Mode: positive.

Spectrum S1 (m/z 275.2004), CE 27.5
55.055(28) C4H7+, 67.055(33) C5H7+, 79.055(46) C6H7+ loss of C12H20O2, 81.071(28) C6H9+ loss of C12H18O2, 91.055(48) C7H7+ loss of C11H20O2, 93.070(31) C7H9+ loss of C11H18O2, 105.070(66) C8H9+ loss of C10H18O2, 107.050(23) C7H7O+ loss of C11H20O, 107.086(30) C8H11+ loss of C10H16O2, 119.086(36) C9H11+ loss of C9H16O2, 133.101(39) C10H13+ loss of C8H14O2, 147.117(22) C11H15+ loss of C7H12O2, 149.096(39) C10H13O+ loss of C8H14O, 275.200(100) C18H27O2+ precursor
-> Composition C18H27O2+; not identified further. Class: Fatty Acyls. Estimated probability 1.00.

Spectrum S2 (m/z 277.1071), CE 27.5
69.034(18) C4H5O+, 79.055(18) C6H7+ loss of C9H10O5, 81.034(19) C5H5O+ loss of C10H12O4, 91.055(28) C7H7+ loss of C8H10O5, 93.071(12) C7H9+ loss of C8H8O5, 105.070(100) C8H9+ loss of C7H8O5, 117.070(15) C9H9+ loss of C6H8O5, 129.070(14) C10H9+ loss of C5H8O5, 131.049(12) C9H7O+ loss of C6H10O4, 131.086(12) C10H11+ loss of C5H6O5, 133.065(31) C9H9O+ loss of C6H8O4, 145.065(16) C10H9O+ loss of C5H8O4, 259.097(15) C15H15O4+ loss of H2O, 277.107(51) C15H17O5+ precursor
-> Composition C15H17O5+; not identified further. Estimated probability 1.00.
Candidates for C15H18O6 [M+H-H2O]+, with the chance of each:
- Tutin, C=C(C)C1C2OC(=O)C1C1(O)C3OC3C3(CO3)C1(C)C2O 0.44
- something else 0.56

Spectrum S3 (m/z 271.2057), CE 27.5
81.071(16) C6H9+ loss of C13H18O, 93.070(19) C7H9+ loss of C12H18O, 95.086(21) C7H11+ loss of C12H16O, 105.070(23) C8H9+ loss of C11H18O, 107.086(14) C8H11+ loss of C11H16O, 119.086(17) C9H11+ loss of C10H16O, 145.101(17) C11H13+ loss of C8H14O, 147.117(21) C11H15+ loss of C8H12O, 159.117(23) C12H15+ loss of C7H12O, 171.117(13) C13H15+ loss of C6H12O, 173.132(14) C13H17+ loss of C6H10O, 197.132(16) C15H17+ loss of C4H10O, 253.195(31) C19H25+ loss of H2O, 271.205(100) C19H27O+ precursor
-> Composition C19H27O+; not identified further. Class: Steroids and steroid derivatives. Estimated probability 1.00.

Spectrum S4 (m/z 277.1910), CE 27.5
84.045(3), 84.081(47) C5H10N+ loss of C11H15NO2, 85.029(5) C4H5O2+ loss of C12H20N2, 86.097(2), 102.055(2), 130.050(17), 130.086(7) C6H12NO2+ loss of C10H13N, 133.089(2), 148.112(100) C10H14N+ loss of C6H11NO2, 149.115(2), 232.170(22) C15H22NO+ loss of CH3NO, 260.128(4), 277.191(62) C16H25N2O2+ precursor
-> Composition C16H25N2O2+; not identified further. Estimated probability 0.99.

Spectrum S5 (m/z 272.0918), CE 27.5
68.998(3), 95.013(4) C5H3O2+ loss of C10H11NO2, 112.040(3), 140.034(30) C6H6NO3+ loss of C9H8O, 168.029(100) C7H6NO4+ loss of C8H8, 272.091(47) C15H14NO4+ precursor
-> Ion C15H14NO4+, likely [M+H]+ of C15H13NO4; structure open. Estimated probability 0.98.

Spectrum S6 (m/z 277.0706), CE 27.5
84.081(24), 93.034(26) C6H5O+ loss of C8H8O5, 97.065(22) C6H9O+ loss of C8H4O5, 129.070(77) C10H9+ loss of C4H4O6, 137.023(24) C7H5O3+ loss of C7H8O3, 141.070(27) C11H9+ loss of C3H4O6, 148.112(28), 157.065(62) C11H9O+ loss of C3H4O5, 175.075(88) C11H11O2+ loss of C3H2O4, 185.060(75) C12H9O2+ loss of C2H4O4, 203.070(55) C12H11O3+ loss of C2H2O3, 213.055(40) C13H9O3+ loss of CH2O2 + H2O, 231.065(100) C13H11O4+ loss of CH2O2, 277.070(79) C14H13O6+ precursor
-> Formula C14H12O6 ([M+H]+), rings plus double bonds: 9. No structure assigned.

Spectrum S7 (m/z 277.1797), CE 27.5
55.019(9) C3H3O+, 67.055(6) C5H7+, 79.055(9) C6H7+ loss of C11H18O3, 81.071(34) C6H9+ loss of C11H16O3, 93.070(6) C7H9+ loss of C10H16O3, 95.086(5) C7H11+ loss of C10H14O3, 109.065(14) C7H9O+ loss of C10H16O2, 111.044(12) C6H7O2+ loss of C11H18O, 125.060(5) C7H9O2+ loss of C10H16O, 135.117(5) C10H15+ loss of C7H10O3, 137.060(100) C8H9O2+ loss of C9H16O, 161.096(5) C11H13O+ loss of C6H12O2, 231.174(5) C16H23O+ loss of CH2O2, 277.180(5) C17H25O3+ precursor
-> Composition C17H25O3+; not identified further. Estimated probability 1.00.

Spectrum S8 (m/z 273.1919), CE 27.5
70.066(7) C4H8N+, 112.087(4), 116.107(20) C6H14NO+ loss of C6H11N3O2, 130.098(12) C5H12N3O+ loss of C7H13NO2, 144.102(100) C7H14NO2+ loss of C5H11N3O
-> Composition C12H25N4O3+; not identified further. Class: Carboxylic acids and derivatives. Estimated probability 0.99.

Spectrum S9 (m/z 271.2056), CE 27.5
69.071(12) C5H9+, 81.034(20) C5H5O+ loss of C14H22, 81.071(22) C6H9+ loss of C13H18O, 95.086(24) C7H11+ loss of C12H16O, 105.070(12) C8H9+ loss of C11H18O, 107.086(11) C8H11+ loss of C11H16O, 109.065(22) C7H9O+ loss of C12H18, 109.102(12) C8H13+ loss of C11H14O, 119.086(12) C9H11+ loss of C10H16O, 133.101(13) C10H13+ loss of C9H14O, 137.132(21) C10H17+ loss of C9H10O, 145.101(12) C11H13+ loss of C8H14O, 189.164(14) C14H21+ loss of C5H6O, 271.206(100) C19H27O+ precursor
-> Composition C19H27O+; not identified further. Estimated probability 1.00.

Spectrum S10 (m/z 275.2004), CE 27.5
55.055(15) C4H7+, 67.055(21) C5H7+, 79.055(23) C6H7+ loss of C12H20O2, 81.071(26) C6H9+ loss of C12H18O2, 91.055(43) C7H7+ loss of C11H20O2, 93.070(20) C7H9+ loss of C11H18O2, 105.070(57) C8H9+ loss of C10H18O2, 107.086(17) C8H11+ loss of C10H16O2, 119.086(36) C9H11+ loss of C9H16O2, 131.086(14) C10H11+ loss of C8H16O2, 133.101(38) C10H13+ loss of C8H14O2, 145.101(14) C11H13+ loss of C7H14O2, 147.117(18) C11H15+ loss of C7H12O2, 275.200(100) C18H27O2+ precursor
-> Composition C18H27O2+; not identified further. Class: Fatty Acyls. Estimated probability 1.00.

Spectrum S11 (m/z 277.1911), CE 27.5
56.050(3), 67.055(4), 84.045(2), 84.081(82) C5H10N+ loss of C11H15NO2, 85.065(3), 86.097(4) C5H12N+ loss of C11H13NO2, 120.081(4) C8H10N+ loss of C8H15NO2, 130.086(13) C6H12NO2+ loss of C10H13N, 133.089(3), 148.112(92) C10H14N+ loss of C6H11NO2, 174.128(2), 216.175(3), 232.169(37) C15H22NO+ loss of CH3NO, 277.191(100) C16H25N2O2+ precursor
-> Composition C16H25N2O2+; not identified further. Estimated probability 0.99.

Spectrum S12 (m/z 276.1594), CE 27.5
84.082(5) C5H10N+ loss of C11H12O3, 87.045(52) C4H7O2+ loss of C12H15NO, 118.066(3) C8H8N+ loss of C8H14O3, 131.049(2) C9H7O+ loss of C7H15NO2, 132.081(8) C9H10N+ loss of C7H12O3, 133.089(9), 146.060(21) C9H8NO+ loss of C7H14O2, 146.097(3) C10H12N+ loss of C6H10O3, 148.112(7) C10H14N+ loss of C6H8O3, 161.083(4), 162.128(2) C11H16N+ loss of C5H6O3, 190.123(45) C12H16NO+ loss of C4H6O2, 232.169(4) C15H22NO+ loss of CO2, 276.159(100) C16H22NO3+ precursor
-> Composition C16H22NO3+; not identified further. Estimated probability 0.99.

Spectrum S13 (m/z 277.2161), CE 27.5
55.055(18) C4H7+, 67.055(30) C5H7+, 69.071(15) C5H9+, 79.055(76) C6H7+ loss of C12H22O2, 81.071(35) C6H9+ loss of C12H20O2, 91.055(26) C7H7+ loss of C11H22O2, 93.070(100) C7H9+ loss of C11H20O2, 95.086(24) C7H11+ loss of C11H18O2, 105.070(17) C8H9+ loss of C10H20O2, 107.086(49) C8H11+ loss of C10H18O2, 121.101(42) C9H13+ loss of C9H16O2, 135.117(48) C10H15+ loss of C8H14O2, 149.132(21) C11H17+ loss of C7H12O2, 277.216(65) C18H29O2+ precursor
-> [M+H-H2O]+ of FA 18:3;O, C18H30O3; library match, given at the level the spectrum supports. Class: fatty acid.

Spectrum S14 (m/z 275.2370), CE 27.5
81.071(46) C6H9+ loss of C13H22O, 93.070(23) C7H9+ loss of C12H22O, 95.086(42) C7H11+ loss of C12H20O, 105.070(29) C8H9+ loss of C11H22O, 107.086(27) C8H11+ loss of C11H20O, 109.101(29) C8H13+ loss of C11H18O, 119.086(36) C9H11+ loss of C10H20O, 133.101(26) C10H13+ loss of C9H18O, 147.117(22) C11H15+ loss of C8H16O, 149.133(22) C11H17+ loss of C8H14O, 161.132(29) C12H17+ loss of C7H14O, 175.148(35) C13H19+ loss of C6H12O, 231.211(38) C17H27+ loss of C2H4O, 275.237(100) C19H31O+ precursor
-> Composition C19H31O+; not identified further. Estimated probability 1.00.

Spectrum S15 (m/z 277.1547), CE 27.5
84.045(5) C4H6NO+ loss of C11H15NO2, 84.081(22), 85.029(8) C4H5O2+ loss of C11H16N2O, 102.055(4) C4H8NO2+ loss of C11H13NO, 130.050(25) C5H8NO3+ loss of C10H13N, 130.086(2), 133.089(2), 148.112(100) C10H14N+ loss of C5H7NO3, 149.116(2), 232.169(9), 260.128(5) C15H18NO3+ loss of NH3, 277.155(21) C15H21N2O3+ precursor
-> Level 3: related to the [M+H]+ ion of 2-amino-4-(N-naphthylcarbamoyl)butanoic acid, NC(CCC(=O)Nc1cccc2ccccc12)C(=O)O, with +H4 (+4.0313 Da). So [M+H]+ of C15H20N2O3. Treat the relationship as a lead only.

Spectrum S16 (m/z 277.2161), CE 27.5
67.055(25) C5H7+, 81.071(63) C6H9+ loss of C12H20O2, 93.070(31) C7H9+ loss of C11H20O2, 95.086(52) C7H11+ loss of C11H18O2, 105.070(18) C8H9+ loss of C10H20O2, 107.086(25) C8H11+ loss of C10H18O2, 109.101(61) C8H13+ loss of C10H16O2, 121.101(27) C9H13+ loss of C9H16O2, 123.117(40) C9H15+ loss of C9H14O2, 133.101(30) C10H13+ loss of C8H16O2, 151.112(34) C10H15O+ loss of C8H14O, 241.195(22) C18H25+ loss of 2 H2O, 259.206(60) C18H27O+ loss of H2O, 277.216(100) C18H29O2+ precursor
-> Composition C18H29O2+; not identified further. Estimated probability 1.00.

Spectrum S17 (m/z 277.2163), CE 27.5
55.055(19) C4H7+, 67.055(35) C5H7+, 69.071(16) C5H9+, 79.055(79) C6H7+ loss of C12H22O2, 81.071(44) C6H9+ loss of C12H20O2, 91.055(26) C7H7+ loss of C11H22O2, 93.070(100) C7H9+ loss of C11H20O2, 95.086(30) C7H11+ loss of C11H18O2, 105.070(15) C8H9+ loss of C10H20O2, 107.086(52) C8H11+ loss of C10H18O2, 121.101(48) C9H13+ loss of C9H16O2, 135.117(48) C10H15+ loss of C8H14O2, 149.132(22) C11H17+ loss of C7H12O2, 277.216(70) C18H29O2+ precursor
-> Composition C18H29O2+; not identified further. Class: Fatty Acyls. Estimated probability 1.00.

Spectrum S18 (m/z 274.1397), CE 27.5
56.966(2), 70.066(4), 72.082(6) C4H10N+, 83.061(5) C4H7N2+ loss of C7H13NO5, 85.029(3), 95.061(48) C5H7N2+ loss of C6H13NO5, 98.976(2), 112.087(100) C5H10N3+ loss of C6H10O5, 113.071(4), 116.986(2), 119.019(3), 144.102(5) C7H14NO2+ loss of C4H6N2O3, 175.119(3), 274.140(17) C11H20N3O5+ precursor
-> Ion C11H20N3O5+, likely [M+H]+ of C11H19N3O5; structure open. Estimated probability 0.98.
Candidates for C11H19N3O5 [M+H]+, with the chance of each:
- NCCc1cncn1C1OC(CO)C(O)C(O)C1O (in silico) 0.11
- NCCc1cn(C2OC(CO)C(O)C(O)C2O)cn1 (in silico) 0.10
- something else 0.79

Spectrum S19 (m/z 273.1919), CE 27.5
70.066(9) C4H8N+, 112.087(4), 116.107(15) C6H14NO+ loss of C6H11N3O2, 130.098(13) C5H12N3O+ loss of C7H13NO2, 144.102(100) C7H14NO2+ loss of C5H11N3O
-> Composition C12H25N4O3+; not identified further. Class: Carboxylic acids and derivatives. Estimated probability 0.99.

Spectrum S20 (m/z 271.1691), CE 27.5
57.034(10) C3H5O+, 81.034(17) C5H5O+ loss of C13H18O, 95.050(15) C6H7O+ loss of C12H16O, 123.008(9), 145.065(25) C10H9O+ loss of C8H14O, 155.085(9) C12H11+ loss of C6H12O2, 183.081(10) C13H11O+ loss of C5H12O, 183.117(10) C14H15+ loss of C4H8O2, 185.096(32) C13H13O+ loss of C5H10O, 197.096(10) C14H13O+ loss of C4H10O, 199.112(21) C14H15O+ loss of C4H8O, 211.112(24) C15H15O+ loss of C3H8O, 253.159(18) C18H21O+ loss of H2O, 271.169(100) C18H23O2+ precursor
-> Composition C18H23O2+; not identified further. Estimated probability 1.00.

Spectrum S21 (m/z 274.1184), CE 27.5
117.058(4), 130.065(37) C9H8N+ loss of C5H8N2O3, 142.065(2), 156.068(3), 157.076(100) C10H9N2+ loss of C4H7NO3, 158.080(2), 159.092(4), 185.071(52) C11H9N2O+ loss of C3H7NO2, 274.118(5) C14H16N3O3+ precursor
-> Ion C14H16N3O3+, likely [M+H]+ of C14H15N3O3; structure open. Class: Carboxylic acids and derivatives. Estimated probability 0.90.

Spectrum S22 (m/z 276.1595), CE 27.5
57.034(8) C3H5O+, 67.055(6) C5H7+, 100.076(24) C5H10NO+ loss of C11H12O2, 105.070(7) C8H9+ loss of C8H13NO3, 132.081(7) C9H10N+ loss of C7H12O3, 133.089(9), 133.101(19) C10H13+ loss of C6H9NO3, 147.104(3), 148.112(80) C10H14N+ loss of C6H8O3, 204.174(4) C14H22N+ loss of C2O3, 214.160(3), 217.146(3), 232.170(67) C15H22NO+ loss of CO2, 276.159(100) C16H22NO3+ precursor
-> Composition C16H22NO3+; not identified further. Estimated probability 0.98.

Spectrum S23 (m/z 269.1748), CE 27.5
55.055(20) C4H7+, 57.034(35) C3H5O+, 67.055(79) C5H7+, 69.071(28) C5H9+, 79.055(41) C6H7+ loss of C9H18O4, 81.071(100) C6H9+ loss of C9H16O4, 91.055(22) C7H7+ loss of C8H18O4, 93.070(67) C7H9+ loss of C8H16O4, 95.086(26) C7H11+ loss of C8H14O4, 107.086(39) C8H11+ loss of C7H14O4, 121.101(23) C9H13+ loss of C6H12O4, 149.132(59) C11H17+ loss of C4H8O4, 159.117(25) C12H15+ loss of C3H10O4, 269.174(41) C15H25O4+ precursor
-> Composition C15H25O4+; not identified further. Estimated probability 1.00.

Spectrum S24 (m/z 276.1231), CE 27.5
105.070(21) C8H9+ loss of C7H9NO4, 131.049(9) C9H7O+ loss of C6H11NO3, 132.057(27) C9H8O+•, 133.065(23) C9H9O+ loss of C6H9NO3, 173.084(9), 188.107(16) C12H14NO+ loss of C3H4O3, 200.106(6), 201.078(14) C12H11NO2+•, 202.087(8) C12H12NO2+ loss of C3H6O2, 216.102(100) C13H14NO2+ loss of C2H4O2, 242.117(8), 243.125(55), 244.097(64) C14H14NO3+ loss of CH4O, 276.123(39) C15H18NO4+ precursor
-> Composition C15H18NO4+; not identified further. Estimated probability 0.98.

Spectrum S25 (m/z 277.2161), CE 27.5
55.055(18) C4H7+, 67.055(33) C5H7+, 69.071(17) C5H9+, 79.055(77) C6H7+ loss of C12H22O2, 81.070(37) C6H9+ loss of C12H20O2, 91.055(29) C7H7+ loss of C11H22O2, 93.070(100) C7H9+ loss of C11H20O2, 95.086(27) C7H11+ loss of C11H18O2, 105.070(13) C8H9+ loss of C10H20O2, 107.086(50) C8H11+ loss of C10H18O2, 121.101(44) C9H13+ loss of C9H16O2, 135.117(47) C10H15+ loss of C8H14O2, 149.132(21) C11H17+ loss of C7H12O2, 277.216(63) C18H29O2+ precursor
-> FA 18:3;O, C18H30O3, [M+H-H2O]+ (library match). Compound class: fatty acid.

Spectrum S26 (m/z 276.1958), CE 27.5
55.055(1), 59.050(3) C3H7O+, 118.065(17) C8H8N+ loss of C9H18O2, 131.049(2), 132.081(5) C9H10N+ loss of C8H16O2, 133.089(2), 146.096(5) C10H12N+ loss of C7H14O2, 148.112(1), 176.143(69) C12H18N+ loss of C5H8O2, 177.147(2), 276.196(100) C17H26NO2+ precursor
-> Composition C17H26NO2+; not identified further. Estimated probability 0.99.

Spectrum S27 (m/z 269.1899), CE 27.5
81.071(9) C6H9+ loss of C13H16O, 105.070(9) C8H9+ loss of C11H16O, 109.065(12) C7H9O+ loss of C12H16, 119.086(13) C9H11+ loss of C10H14O, 143.086(9) C11H11+ loss of C8H14O, 145.101(8) C11H13+ loss of C8H12O, 157.101(10) C12H13+ loss of C7H12O, 159.117(9) C12H15+ loss of C7H10O, 171.117(9) C13H15+ loss of C6H10O, 185.096(9) C13H13O+ loss of C6H12, 187.148(10) C14H19+ loss of C5H6O, 199.112(18) C14H15O+ loss of C5H10, 213.127(13) C15H17O+ loss of C4H8, 269.190(100) C19H25O+ precursor
-> Composition C19H25O+; not identified further. Estimated probability 0.99.

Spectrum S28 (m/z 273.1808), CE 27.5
71.050(14) C4H7O+, 81.071(13) C6H9+ loss of C7H16N2O4, 110.048(32) C5H6N2O+•, 111.056(22) C5H7N2O+ loss of C8H18O3, 113.096(24) C7H13O+ loss of C6H12N2O3, 125.071(100) C6H9N2O+ loss of C7H16O3, 168.029(9), 169.013(8), 169.033(6), 191.118(8) C11H15N2O+ loss of C2H10O3, 223.144(37) C12H19N2O2+ loss of CH6O2, 241.154(16) C12H21N2O3+ loss of CH4O, 255.170(31) C13H23N2O3+ loss of H2O, 273.181(21) C13H25N2O4+ precursor
-> Ion C13H25N2O4+, likely [M+H]+ of C13H24N2O4; structure open. Estimated probability 0.85.

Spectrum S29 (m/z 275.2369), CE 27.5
67.055(29) C5H7+, 81.071(55) C6H9+ loss of C13H22O, 93.070(32) C7H9+ loss of C12H22O, 95.086(55) C7H11+ loss of C12H20O, 105.070(40) C8H9+ loss of C11H22O, 107.086(41) C8H11+ loss of C11H20O, 109.101(50) C8H13+ loss of C11H18O, 119.086(34) C9H11+ loss of C10H20O, 121.101(30) C9H13+ loss of C10H18O, 149.133(30) C11H17+ loss of C8H14O, 161.132(30) C12H17+ loss of C7H14O, 163.148(43) C12H19+ loss of C7H12O, 257.226(57) C19H29+ loss of H2O, 275.237(100) C19H31O+ precursor
-> Composition C19H31O+; not identified further. Estimated probability 1.00.

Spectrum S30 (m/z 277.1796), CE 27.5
55.019(11) C3H3O+, 67.055(7) C5H7+, 79.055(10) C6H7+ loss of C11H18O3, 81.071(41) C6H9+ loss of C11H16O3, 93.070(8) C7H9+ loss of C10H16O3, 105.070(10) C8H9+ loss of C9H16O3, 109.065(14) C7H9O+ loss of C10H16O2, 111.044(11) C6H7O2+ loss of C11H18O, 137.060(100) C8H9O2+ loss of C9H16O, 233.096(8), 235.112(7), 247.112(9), 248.120(7), 262.135(10)
-> Composition C17H25O3+; not identified further. Estimated probability 1.00.

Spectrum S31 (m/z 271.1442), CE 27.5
108.081(15) C7H10N+ loss of C9H9NO2, 183.104(9) C13H13N+•, 197.083(15) C13H11NO+•, 198.128(10) C14H16N+ loss of C2H3NO2, 199.086(11) C12H11N2O+ loss of C4H8O, 211.099(23) C14H13NO+•, 213.102(21) C13H13N2O+ loss of C3H6O, 226.123(47) C15H16NO+ loss of CH3NO, 227.117(26) C14H15N2O+ loss of C2H4O, 228.126(36) C14H16N2O+•, 243.149(30) C15H19N2O+ loss of CO, 255.113(27) C15H15N2O2+ loss of CH4, 256.121(33) C15H16N2O2+•, 271.144(100) C16H19N2O2+ precursor
-> Ion C16H19N2O2+, likely [M+H]+ of C16H18N2O2; structure open. Estimated probability 0.88.

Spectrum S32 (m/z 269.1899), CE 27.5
67.055(9) C5H7+, 81.070(14) C6H9+ loss of C13H16O, 93.070(10) C7H9+ loss of C12H16O, 95.086(9) C7H11+ loss of C12H14O, 119.086(13) C9H11+ loss of C10H14O, 133.101(9) C10H13+ loss of C9H12O, 157.101(12) C12H13+ loss of C7H12O, 171.117(10) C13H15+ loss of C6H10O, 175.148(13) C13H19+ loss of C6H6O, 185.096(9) C13H13O+ loss of C6H12, 187.148(13) C14H19+ loss of C5H6O, 199.111(28) C14H15O+ loss of C5H10, 213.127(15) C15H17O+ loss of C4H8, 269.190(100) C19H25O+ precursor
-> Composition C19H25O+; not identified further. Estimated probability 0.99.

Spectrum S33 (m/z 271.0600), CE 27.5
68.998(2) C3HO2+, 95.013(2) C5H3O2+ loss of C10H8O3, 103.055(4) C8H7+ loss of C7H4O5, 105.034(1) C7H5O+ loss of C8H6O4, 105.070(1), 123.008(15), 141.018(1) C6H5O4+ loss of C9H6O, 141.070(1) C11H9+ loss of C4H2O5, 169.013(3) C7H5O5+ loss of C8H6, 185.008(1), 225.054(1) C14H9O3+ loss of CH2O2, 229.049(1) C13H9O4+ loss of C2H2O, 253.049(4) C15H9O4+ loss of H2O, 271.060(100) C15H11O5+ precursor
-> Composition C15H11O5+; not identified further. Class: Flavonoids. Estimated probability 1.00.

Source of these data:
Species named by the depositors: Leonurus japonicus
Acquired on: Q Exactive
Study: Reference metabolome of Leonurus japonicus, several tissues, redundant spectra removed
